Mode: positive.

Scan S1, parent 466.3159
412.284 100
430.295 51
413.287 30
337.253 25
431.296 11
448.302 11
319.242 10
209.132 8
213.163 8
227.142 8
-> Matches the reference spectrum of glycocholic acid. Formula C26H43NO6, ion [M+H]+, structure CC(CCC(O)=NCC(=O)O)C1CCC2C3C(O)CC4CC(O)CCC4(C)C3CC(O)C12C. Eluted at 181 s.
Peak formulas, by exact mass: 209.132 C16H17+; 213.163 C16H21+; 227.142 C16H19O+; 319.242 C24H31+ (loss of C2H13NO6); 337.253 C24H33O+ (loss of C2H11NO5); 412.284 C26H38NO3+ (loss of 3 H2O); 430.295 C26H40NO4+ (loss of 2 H2O)

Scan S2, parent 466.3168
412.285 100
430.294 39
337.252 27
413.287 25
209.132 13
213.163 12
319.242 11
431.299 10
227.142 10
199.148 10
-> C26H43NO6, seen as [M+H]+. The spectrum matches glycocholic acid, CC(CCC(O)=NCC(=O)O)C1CCC2C3C(O)CC4CC(O)CCC4(C)C3CC(O)C12C (MSI level 2). Eluted at 182 s.
Peak formulas, by exact mass: 199.148 C15H19+; 209.132 C16H17+; 213.163 C16H21+; 227.142 C16H19O+; 319.242 C24H31+ (loss of C2H13NO6); 337.252 C24H33O+ (loss of C2H11NO5); 412.285 C26H38NO3+ (loss of 3 H2O); 430.294 C26H40NO4+ (loss of 2 H2O)

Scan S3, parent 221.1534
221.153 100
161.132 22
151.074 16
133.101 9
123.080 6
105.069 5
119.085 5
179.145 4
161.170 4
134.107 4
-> The ion is C14H21O2+. Confidence 1.00. Eluted at 231 s.
Peak formulas, by exact mass: 105.069 C8H9+ (loss of C6H12O2); 119.085 C9H11+ (loss of C5H10O2); 123.080 C8H11O+ (loss of C6H10O); 133.101 C10H13+ (loss of C4H8O2); 161.132 C12H17+ (loss of C2H4O2); 221.153 C14H21O2+ (precursor)

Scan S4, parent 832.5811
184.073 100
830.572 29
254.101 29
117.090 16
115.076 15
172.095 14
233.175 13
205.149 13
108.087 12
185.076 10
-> Level 3: PC 40:7 | C48H82NO8P | [M+H]+. Eluted at 595 s.
Peak formulas, by exact mass: 115.076 C6H11O2+; 117.090 C6H13O2+; 184.073 C5H15NO4P+; 233.175 C12H25O4+; 254.101 C12H16NO5+

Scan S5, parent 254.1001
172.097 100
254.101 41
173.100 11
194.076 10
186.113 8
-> Ion C10H17NNaO5+, likely [M+Na]+ of C10H17NO5; structure open. Confidence 0.91. Eluted at 638 s.
Candidates for C10H17NO5 [M+Na]+, with the chance of each: 2-[acetyl(2-acetyloxyethyl)amino]ethyl acetate, CC(=O)OCCN(CCOC(C)=O)C(C)=O, p=0.42; (2-acetamido-3-acetyloxybutyl) acetate, CC(=O)NC(COC(C)=O)C(C)OC(C)=O, p=0.04; CC(=O)OCC(COC(C)=O)N(C)C(C)=O (in silico), p=0.03; something else, p=0.51
Peak formulas, by exact mass: 172.097 C8H14NO3+ (loss of C2H3NaO2); 186.113 C9H16NO3+ (loss of CHNaO2); 254.101 C10H17NNaO5+ (precursor)

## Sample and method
Species: Cyanobacteria
MS platform: maXis
Title: Cyanobacteria Plate 32 33 34
Accession: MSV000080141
